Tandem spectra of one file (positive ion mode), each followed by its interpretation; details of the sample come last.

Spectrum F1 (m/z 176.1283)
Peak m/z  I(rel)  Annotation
159.1018  37
159.0768  50
141.0911  999  C8H13O2+
123.0805  279  C8H11O+
97.0648  185  C6H9O+
95.0856  161  C7H11+
85.0287  35
81.0701  134  C6H9+
78.0718  50
70.0655  39
Interpretation: Ion C8H18NO3+, likely [M+NH4]+ of C8H14O3; structure open. (p = 0.93). Elutes at 67 s.

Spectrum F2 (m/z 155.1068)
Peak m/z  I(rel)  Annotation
155.1068  849  C9H15O2+ (precursor)
137.0598  278
111.0441  754  C6H7O2+
109.0649  653  C7H9O+
99.0441  447  C5H7O2+
97.0649  804  C6H9O+
95.0856  478  C7H11+
95.0492  747  C6H7O+
81.0701  999  C6H9+
67.0547  717  C5H7+
Interpretation: Ion C9H15O2+, likely [M+H]+ of C9H14O2; structure open. (p = 0.87). Elutes at 68 s.

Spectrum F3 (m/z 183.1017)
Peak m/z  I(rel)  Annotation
183.1017  389  C10H15O3+ (precursor)
165.0913  759  C10H13O2+
155.1068  269  C9H15O2+
137.0963  611  C9H13O+
125.0598  999  C7H9O2+
123.0805  652  C8H11O+
99.0442  728  C5H7O2+
97.0649  349  C6H9O+
95.0856  366  C7H11+
93.0700  331  C7H9+
Interpretation: The ion is C10H15O3+. (p = 1.00). Elutes at 72 s.

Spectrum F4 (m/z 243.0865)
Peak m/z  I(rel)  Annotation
225.0761  185  C11H13O5+
207.0655  255  C11H11O4+
195.0655  146  C10H11O4+
193.0497  241  C10H9O4+
181.0497  606  C9H9O4+
165.0548  190  C9H9O3+
155.0704  999  C8H11O3+
140.0470  597  C7H8O3+•
123.0441  143  C7H7O2+
95.0493  133  C6H7O+
Interpretation: Ion C11H15O6+, likely [M+H]+ of C11H14O6; structure open. (p = 0.99). Elutes at 74 s.
Possible structures for C11H14O6 [M+H]+ (probability): 2,3-dihydroxy-1-(4-hydroxy-3,5-dimethoxyphenyl)propan-1-one, COc1cc(C(=O)C(O)CO)cc(OC)c1O: 0.48; methyl 2-hydroxy-2-(4-hydroxy-3,5-dimethoxyphenyl)acetate, COC(=O)C(O)c1cc(OC)c(O)c(OC)c1: 0.04; none of these: 0.48

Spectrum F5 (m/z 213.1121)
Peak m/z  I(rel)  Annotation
213.1099  483  C11H17O4+ (precursor)
195.1017  926  C11H15O3+
177.0911  391  C11H13O2+
170.1178  676
169.0862  999  C9H13O3+
153.0911  671  C9H13O2+
151.0752  542  C9H11O2+
135.0804  444  C9H11O+
107.0856  560  C8H11+
93.0700  403  C7H9+
Interpretation: The ion is C11H17O4+. (p = 0.99). Elutes at 74 s.

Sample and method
Organism or sample type: Homo sapiens
Instrument: Q Exactive
Study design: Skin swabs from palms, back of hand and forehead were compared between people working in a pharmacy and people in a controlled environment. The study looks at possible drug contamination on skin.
Sample: material: skin swab
Data set: Pharm vs Control Skin study
